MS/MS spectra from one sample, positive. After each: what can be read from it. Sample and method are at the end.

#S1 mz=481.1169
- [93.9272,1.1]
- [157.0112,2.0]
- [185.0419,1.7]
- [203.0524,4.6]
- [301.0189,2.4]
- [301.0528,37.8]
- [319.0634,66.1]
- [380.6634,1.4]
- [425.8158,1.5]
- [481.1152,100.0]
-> Ion C16H26NaO15+, likely [M+Na]+ of C16H26O15; structure open. (p = 0.96). Observed at 1.9 min.
Peak formulas, by exact mass: 203.0524: C6H12NaO6+; 301.0528: C10H14NaO9+; 319.0634: C10H16NaO10+; 481.1152: precursor

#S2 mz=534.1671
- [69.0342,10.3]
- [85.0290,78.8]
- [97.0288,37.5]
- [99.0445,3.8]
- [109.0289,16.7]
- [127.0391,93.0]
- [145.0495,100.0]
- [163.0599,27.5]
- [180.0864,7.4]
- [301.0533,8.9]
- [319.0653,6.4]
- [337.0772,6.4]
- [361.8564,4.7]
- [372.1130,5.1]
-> Ion C18H32NO17+, likely [M+NH4]+ of C18H28O17; structure open. (p = 0.98). Observed at 1.9 min.
Possible structures for C18H28O17 [M+NH4]+ (probability): O=C(O)CC(O)(CC(=O)OCC1OC(OC2(CO)OC(CO)C(O)C2O)C(O)C(O)C1O)C(=O)O (0.13); O=C(O)CC(O)(CC(=O)OC1C(O)C(CO)OC1(CO)OC1OC(CO)C(O)C(O)C1O)C(=O)O (0.06); O=C(O)CC(O)(CC(=O)OC1C(OC2C(CO)OC(O)C(O)C2O)OC(CO)C(O)C1O)C(=O)O (0.05); O=C(O)CC(O)(CC(=O)OCC1(OC2OC(CO)C(O)C(O)C2O)OC(CO)C(O)C1O)C(=O)O (0.05); O=C(O)CC(O)(CC(=O)OC1C(O)C(CO)OC(OC2OC(CO)C(O)C(O)C2O)C1O)C(=O)O (0.05); other (0.66)
Peak formulas, by exact mass: 69.0342: C4H5O+; 85.0290: C4H5O2+; 97.0288: C5H5O2+; 109.0289: C6H5O2+; 127.0391: C6H7O3+; 145.0495: C6H9O4+; 163.0599: C6H11O5+; 180.0864: C6H14NO5+; 337.0772: C12H17O11+; 372.1130: C12H22NO12+

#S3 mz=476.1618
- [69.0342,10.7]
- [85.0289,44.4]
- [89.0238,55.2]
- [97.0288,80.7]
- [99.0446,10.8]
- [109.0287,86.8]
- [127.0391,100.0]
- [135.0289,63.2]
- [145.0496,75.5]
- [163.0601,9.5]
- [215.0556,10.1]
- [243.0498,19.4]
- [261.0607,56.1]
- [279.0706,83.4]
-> Ion C16H30NO15+, likely [M+NH4]+ of C16H26O15; structure open. Likely class: Saccharolipids. (p = 0.98). Observed at 1.9 min.
Possible structures for C16H26O15 [M+NH4]+ (probability): O=C(O)CC(O)C(=O)OCC1OC(O)C(O)C(O)C1OC1OC(CO)C(O)C(O)C1O (0.11); O=C(O)CC(O)C(=O)OCC1(OC2OC(CO)C(O)C(O)C2O)OC(CO)C(O)C1O (0.05); O=C(O)CC(O)C(=O)OCC1OC(OC2(CO)OC(CO)C(O)C2O)C(O)C(O)C1O (in silico) (0.04); other (0.80)
Peak formulas, by exact mass: 69.0342: C4H5O+; 85.0289: C4H5O2+; 89.0238: C3H5O3+; 97.0288: C5H5O2+; 99.0446: C5H7O2+; 109.0287: C6H5O2+; 127.0391: C6H7O3+; 135.0289: C4H7O5+; 145.0496: C6H9O4+; 163.0601: C6H11O5+; 215.0556: C9H11O6+; 243.0498: C10H11O7+; 261.0607: C10H13O8+; 279.0706: C10H15O9+

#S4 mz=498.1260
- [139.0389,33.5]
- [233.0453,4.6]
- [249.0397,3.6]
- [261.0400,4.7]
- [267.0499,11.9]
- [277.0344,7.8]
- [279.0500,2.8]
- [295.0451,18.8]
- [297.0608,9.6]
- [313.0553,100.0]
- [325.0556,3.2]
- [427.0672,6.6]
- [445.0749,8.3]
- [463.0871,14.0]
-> Ion C21H24NO13+, likely [M+NH4]+ of C21H20O13; structure open. Likely class: Flavonoids. (p = 0.98). Observed at 1.9 min.
Possible structures for C21H20O13 [M+NH4]+ (probability): O=C1OC(C(O)CO)C2(O)Oc3cc(O)c4c(c3C12O)OC(c1cc(O)c(O)c(O)c1)C(O)C4 (0.49); O=C1OC(C(O)COc2c(O)cc(O)c3c2OC(c2cc(O)c(O)c(O)c2)C(O)C3)C(O)=C1O (0.09); other (0.42)
Peak formulas, by exact mass: 139.0389: C7H7O3+; 233.0453: C12H9O5+; 261.0400: C13H9O6+; 267.0499: C12H11O7+; 277.0344: C13H9O7+; 295.0451: C13H11O8+; 297.0608: C13H13O8+; 313.0553: C13H13O9+; 427.0672: C21H15O10+; 463.0871: C21H19O12+

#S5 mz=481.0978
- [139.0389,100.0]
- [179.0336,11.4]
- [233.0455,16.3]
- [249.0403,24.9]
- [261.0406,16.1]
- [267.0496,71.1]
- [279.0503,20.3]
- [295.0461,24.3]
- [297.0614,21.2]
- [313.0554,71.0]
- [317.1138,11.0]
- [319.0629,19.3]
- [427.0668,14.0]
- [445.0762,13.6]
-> Ion C21H21O13+, likely [M+H]+ of C21H20O13; structure open. (p = 0.96). Observed at 1.9 min.
Possible structures for C21H20O13 [M+H]+ (probability): O=C1OC(C(O)CO)C2(O)Oc3cc(O)c4c(c3C12O)OC(c1cc(O)c(O)c(O)c1)C(O)C4 (0.45); O=C1OC(C(O)COc2c(O)cc(O)c3c2OC(c2cc(O)c(O)c(O)c2)C(O)C3)C(O)=C1O (0.03); other (0.52)
Peak formulas, by exact mass: 139.0389: C7H7O3+; 179.0336: C9H7O4+; 233.0455: C12H9O5+; 249.0403: C12H9O6+; 261.0406: C13H9O6+; 267.0496: C12H11O7+; 279.0503: C13H11O7+; 295.0461: C13H11O8+; 297.0614: C13H13O8+; 313.0554: C13H13O9+; 427.0668: C21H15O10+; 445.0762: C21H17O11+

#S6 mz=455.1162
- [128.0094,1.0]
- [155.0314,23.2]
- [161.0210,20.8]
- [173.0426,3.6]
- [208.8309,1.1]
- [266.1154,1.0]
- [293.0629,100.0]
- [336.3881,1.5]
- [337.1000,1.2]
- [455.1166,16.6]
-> Ion C18H24NaO12+, likely [M+Na]+ of C18H24O12; structure open. (p = 0.99). Observed at 3.1 min.
Peak formulas, by exact mass: 155.0314: C5H8NaO4+; 161.0210: C7H6NaO3+; 293.0629: C12H14NaO7+; 455.1166: precursor

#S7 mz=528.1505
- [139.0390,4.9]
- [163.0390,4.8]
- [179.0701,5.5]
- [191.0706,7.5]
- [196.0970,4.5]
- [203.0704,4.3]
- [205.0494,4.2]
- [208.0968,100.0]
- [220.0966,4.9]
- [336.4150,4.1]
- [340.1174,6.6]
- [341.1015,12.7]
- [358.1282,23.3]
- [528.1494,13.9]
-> Ion C26H26NO11+, likely [M+H]+ of C26H25NO11; structure open. Likely class: Flavonoids. (p = 0.99). Observed at 3.5 min.
Possible structures for C26H25NO11 [M+H]+ (probability): O=C(OC1Cc2c(O)cc(O)c(C3CCCN3)c2OC1c1cc(O)c(O)c(O)c1)c1cc(O)c(O)c(O)c1 (in silico) (0.15); other (0.85)
Peak formulas, by exact mass: 139.0390: C7H7O3+; 163.0390: C9H7O3+; 179.0701: C10H11O3+; 191.0706: C11H11O3+; 196.0970: C10H14NO3+; 203.0704: C12H11O3+; 205.0494: C11H9O4+; 208.0968: C11H14NO3+; 220.0966: C12H14NO3+; 340.1174: C19H18NO5+; 341.1015: C19H17O6+; 358.1282: C19H20NO6+; 528.1494: precursor

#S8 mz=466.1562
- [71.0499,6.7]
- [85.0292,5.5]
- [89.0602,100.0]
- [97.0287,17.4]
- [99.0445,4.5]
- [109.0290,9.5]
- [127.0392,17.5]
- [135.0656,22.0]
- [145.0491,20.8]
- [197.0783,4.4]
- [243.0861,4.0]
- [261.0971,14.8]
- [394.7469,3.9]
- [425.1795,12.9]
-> Ion C18H28NO13+, likely [M+NH4]+ of C18H24O13; structure open. (p = 0.98). Observed at 3.6 min.
Peak formulas, by exact mass: 71.0499: C4H7O+; 85.0292: C4H5O2+; 89.0602: C4H9O2+; 97.0287: C5H5O2+; 99.0445: C5H7O2+; 109.0290: C6H5O2+; 127.0392: C6H7O3+; 135.0656: C5H11O4+; 145.0491: C6H9O4+; 243.0861: C11H15O6+; 261.0971: C11H17O7+

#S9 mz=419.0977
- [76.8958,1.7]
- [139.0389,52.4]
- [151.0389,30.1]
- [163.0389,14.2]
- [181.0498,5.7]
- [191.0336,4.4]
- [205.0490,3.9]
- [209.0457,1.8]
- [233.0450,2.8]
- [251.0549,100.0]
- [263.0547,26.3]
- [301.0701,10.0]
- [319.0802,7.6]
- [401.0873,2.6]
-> Composition C20H19O10+; not identified further. (p = 0.93). Observed at 3.7 min.
Peak formulas, by exact mass: 139.0389: C7H7O3+; 151.0389: C8H7O3+; 163.0389: C9H7O3+; 181.0498: C9H9O4+; 191.0336: C10H7O4+; 251.0549: C12H11O6+; 263.0547: C13H11O6+; 301.0701: C16H13O6+; 319.0802: C16H15O7+

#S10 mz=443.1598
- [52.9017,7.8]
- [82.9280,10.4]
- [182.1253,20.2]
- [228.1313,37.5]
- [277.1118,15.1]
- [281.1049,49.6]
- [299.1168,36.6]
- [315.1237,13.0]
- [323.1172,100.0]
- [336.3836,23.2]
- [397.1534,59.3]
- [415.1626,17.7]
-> No annotation. Observed at 3.7 min.

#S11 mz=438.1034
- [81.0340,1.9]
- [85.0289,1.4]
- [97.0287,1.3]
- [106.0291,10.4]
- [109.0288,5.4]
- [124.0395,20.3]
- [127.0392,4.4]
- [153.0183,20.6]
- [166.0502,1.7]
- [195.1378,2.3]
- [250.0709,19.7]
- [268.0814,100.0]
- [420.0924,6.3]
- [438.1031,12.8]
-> Composition C19H20NO11+; not identified further. (p = 1.00). Observed at 3.8 min.
Peak formulas, by exact mass: 106.0291: C6H4NO+; 109.0288: C6H5O2+; 124.0395: C6H6NO2+; 127.0392: C6H7O3+; 153.0183: C7H5O4+; 250.0709: C12H12NO5+; 268.0814: C12H14NO6+; 420.0924: C19H18NO10+; 438.1031: precursor

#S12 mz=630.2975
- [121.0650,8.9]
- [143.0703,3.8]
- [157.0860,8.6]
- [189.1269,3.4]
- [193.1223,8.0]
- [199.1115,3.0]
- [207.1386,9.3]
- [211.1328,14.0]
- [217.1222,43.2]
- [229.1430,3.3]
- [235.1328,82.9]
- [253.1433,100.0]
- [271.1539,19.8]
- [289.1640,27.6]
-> Ion C26H48NO16+, likely [M+NH4]+ of C26H44O16; structure open. (p = 0.98). Observed at 4.0 min.
Possible structures for C26H44O16 [M+NH4]+ (probability): CC(CC=CCC(C)C(CC(=O)O)OC1OC(CO)C(O)C(O)C1O)C(CC(=O)O)OC1OC(CO)C(O)C(O)C1O (0.17); other (0.83)
Peak formulas, by exact mass: 121.0650: C8H9O+; 157.0860: C8H13O3+; 193.1223: C12H17O2+; 207.1386: C13H19O2+; 211.1328: C12H19O3+; 217.1222: C14H17O2+; 235.1328: C14H19O3+; 253.1433: C14H21O4+; 271.1539: C14H23O5+; 289.1640: C14H25O6+

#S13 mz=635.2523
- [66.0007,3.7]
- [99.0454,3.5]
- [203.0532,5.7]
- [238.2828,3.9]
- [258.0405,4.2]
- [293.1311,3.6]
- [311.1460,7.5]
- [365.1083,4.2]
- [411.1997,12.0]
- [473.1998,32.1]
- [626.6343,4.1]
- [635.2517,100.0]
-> Ion C26H44NaO16+, likely [M+Na]+ of C26H44O16; structure open. (p = 0.92). Observed at 4.0 min.
Possible structures for C26H44O16 [M+Na]+ (probability): CC(CC=CCC(C)C(CC(=O)O)OC1OC(CO)C(O)C(O)C1O)C(CC(=O)O)OC1OC(CO)C(O)C(O)C1O (0.18); other (0.82)
Peak formulas, by exact mass: 203.0532: C6H12NaO6+; 311.1460: C14H24NaO6+; 365.1083: C14H21O11+; 411.1997: C19H32NaO8+; 473.1998: C20H34NaO11+; 635.2517: precursor

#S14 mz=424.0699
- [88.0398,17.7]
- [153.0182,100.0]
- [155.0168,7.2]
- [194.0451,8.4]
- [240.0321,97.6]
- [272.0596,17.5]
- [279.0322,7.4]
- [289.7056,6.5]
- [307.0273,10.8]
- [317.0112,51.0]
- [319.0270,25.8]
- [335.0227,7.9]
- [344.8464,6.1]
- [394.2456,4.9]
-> Ion C18H18NO9S+, likely [M+H]+ of C18H17NO9S; structure open. (p = 0.95). Observed at 4.0 min.
Possible structures for C18H17NO9S [M+H]+ (probability): NC(CSc1c(C2Oc3cc(O)cc(O)c3C(=O)C2O)ccc(O)c1O)C(=O)O (in silico) (0.11); NC(CSc1cc(C2Oc3cc(O)cc(O)c3C(=O)C2O)cc(O)c1O)C(=O)O (in silico) (0.03); other (0.86)
Peak formulas, by exact mass: 88.0398: C3H6NO2+; 153.0182: C7H5O4+; 155.0168: C7H7O2S+; 194.0451: C9H8NO4+; 240.0321: C10H10NO4S+; 272.0596: C11H14NO5S+; 279.0322: C13H11O5S+; 307.0273: C14H11O6S+; 317.0112: C15H9O6S+; 319.0270: C15H11O6S+; 335.0227: C15H11O7S+

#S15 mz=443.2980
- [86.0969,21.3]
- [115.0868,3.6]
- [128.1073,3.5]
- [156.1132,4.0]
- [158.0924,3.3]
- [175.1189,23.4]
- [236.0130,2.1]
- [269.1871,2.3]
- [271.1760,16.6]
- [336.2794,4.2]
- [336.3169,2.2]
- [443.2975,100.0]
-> Ion C20H39N6O5+, likely [M+H]+ of C20H38N6O5; structure open. (p = 0.98). Observed at 4.1 min.
Possible structures for C20H38N6O5 [M+H]+ (probability): Leupeptin acid, CC(=O)NC(CC(C)C)C(=O)NC(CC(C)C)C(=O)NC(CCCN=C(N)N)C(=O)O (0.10); other (0.90)
Peak formulas, by exact mass: 86.0969: C5H12N+; 115.0868: C5H11N2O+; 128.1073: C7H14NO+; 156.1132: C7H14N3O+; 158.0924: C6H12N3O2+; 175.1189: C6H15N4O2+; 269.1871: C14H25N2O3+; 271.1760: C12H23N4O3+; 443.2975: precursor

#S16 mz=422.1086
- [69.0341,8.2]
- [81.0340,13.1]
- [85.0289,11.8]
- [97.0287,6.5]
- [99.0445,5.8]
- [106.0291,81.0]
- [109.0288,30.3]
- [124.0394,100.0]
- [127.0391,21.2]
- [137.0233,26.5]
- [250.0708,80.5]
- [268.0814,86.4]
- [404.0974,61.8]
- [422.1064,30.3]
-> Ion C19H20NO10+, likely [M+H]+ of C19H19NO10; structure open. (p = 0.99). Observed at 4.1 min.
Peak formulas, by exact mass: 69.0341: C4H5O+; 81.0340: C5H5O+; 85.0289: C4H5O2+; 97.0287: C5H5O2+; 99.0445: C5H7O2+; 106.0291: C6H4NO+; 109.0288: C6H5O2+; 124.0394: C6H6NO2+; 127.0391: C6H7O3+; 137.0233: C7H5O3+; 250.0708: C12H12NO5+; 268.0814: C12H14NO6+; 404.0974: C19H18NO9+; 422.1064: precursor

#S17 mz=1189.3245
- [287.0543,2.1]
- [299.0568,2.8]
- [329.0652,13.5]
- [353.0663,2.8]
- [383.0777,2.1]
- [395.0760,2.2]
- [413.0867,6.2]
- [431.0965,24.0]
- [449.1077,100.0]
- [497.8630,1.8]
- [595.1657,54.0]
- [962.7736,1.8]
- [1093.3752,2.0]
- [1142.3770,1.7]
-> Composition C54H61O30+; not identified further. (p = 0.98). Observed at 4.1 min.
Peak formulas, by exact mass: 329.0652: C17H13O7+; 413.0867: C21H17O9+; 431.0965: C21H19O10+; 449.1077: C21H21O11+

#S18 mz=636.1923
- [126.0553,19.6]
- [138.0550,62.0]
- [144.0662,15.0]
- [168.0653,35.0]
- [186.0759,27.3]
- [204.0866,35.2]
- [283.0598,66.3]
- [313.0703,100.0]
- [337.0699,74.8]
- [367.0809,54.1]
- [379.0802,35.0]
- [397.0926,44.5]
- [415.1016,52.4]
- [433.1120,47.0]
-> Ion C29H34NO15+, likely [M+H]+ of C29H33NO15; structure open. Likely class: Flavonoids. (p = 0.98). Observed at 4.1 min.
Possible structures for C29H33NO15 [M+H]+ (probability): CC(=O)NC1C(OC2C(c3c(O)cc4oc(-c5ccc(O)cc5)cc(=O)c4c3O)OC(CO)C(O)C2O)OC(CO)C(O)C1O (in silico) (0.14); CC(=O)NC1C(Oc2cc3oc(-c4ccc(O)cc4)cc(=O)c3c(O)c2C2OC(CO)C(O)C(O)C2O)OC(CO)C(O)C1O (in silico) (0.05); other (0.81)
Peak formulas, by exact mass: 126.0553: C6H8NO2+; 138.0550: C7H8NO2+; 144.0662: C6H10NO3+; 168.0653: C8H10NO3+; 186.0759: C8H12NO4+; 204.0866: C8H14NO5+; 283.0598: C16H11O5+; 313.0703: C17H13O6+; 337.0699: C19H13O6+; 367.0809: C20H15O7+; 379.0802: C21H15O7+; 397.0926: C21H17O8+; 415.1016: C21H19O9+; 433.1120: C21H21O10+

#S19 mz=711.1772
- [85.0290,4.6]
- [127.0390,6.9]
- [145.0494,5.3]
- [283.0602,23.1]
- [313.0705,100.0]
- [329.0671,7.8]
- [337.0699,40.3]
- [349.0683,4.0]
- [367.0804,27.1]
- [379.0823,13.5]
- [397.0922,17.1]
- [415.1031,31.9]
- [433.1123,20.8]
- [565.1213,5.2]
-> Ion C31H35O19+, likely [M+H]+ of C31H34O19; structure open. (p = 0.95). Observed at 4.2 min.
Possible structures for C31H34O19 [M+H]+ (probability): O=C(CC(O)C(=O)O)OCC1OC(Oc2cc3oc(-c4ccc(O)cc4)cc(=O)c3c(O)c2C2OC(CO)C(O)C(O)C2O)C(O)C(O)C1O (0.20); O=C(O)CC(O)C(=O)OCC1OC(Oc2cc3oc(-c4ccc(O)cc4)cc(=O)c3c(O)c2C2OC(CO)C(O)C(O)C2O)C(O)C(O)C1O (in silico) (0.05); other (0.75)
Peak formulas, by exact mass: 85.0290: C4H5O2+; 127.0390: C6H7O3+; 145.0494: C6H9O4+; 283.0602: C16H11O5+; 313.0705: C17H13O6+; 329.0671: C17H13O7+; 337.0699: C19H13O6+; 367.0804: C20H15O7+; 379.0823: C21H15O7+; 397.0922: C21H17O8+; 415.1031: C21H19O9+; 433.1123: C21H21O10+; 565.1213: C25H25O15+

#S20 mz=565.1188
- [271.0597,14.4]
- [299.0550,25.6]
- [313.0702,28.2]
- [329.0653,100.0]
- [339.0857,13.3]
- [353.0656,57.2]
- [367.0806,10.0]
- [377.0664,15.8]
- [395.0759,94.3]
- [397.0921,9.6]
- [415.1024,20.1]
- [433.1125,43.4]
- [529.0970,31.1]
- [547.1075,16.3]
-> Ion C25H25O15+, likely [M+H]+ of C25H24O15; structure open. (p = 0.98). Observed at 4.2 min.
Peak formulas, by exact mass: 271.0597: C15H11O5+; 299.0550: C16H11O6+; 313.0702: C17H13O6+; 329.0653: C17H13O7+; 339.0857: C19H15O6+; 353.0656: C19H13O7+; 367.0806: C20H15O7+; 395.0759: C21H15O8+; 397.0921: C21H17O8+; 415.1024: C21H19O9+; 433.1125: C21H21O10+; 529.0970: C25H21O13+; 547.1075: C25H23O14+

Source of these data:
Source: Cissus rotundifolia
Acquired on: Orbitrap Fusion
Setting: botanical garden, adult live plants
Material: leaf
Project: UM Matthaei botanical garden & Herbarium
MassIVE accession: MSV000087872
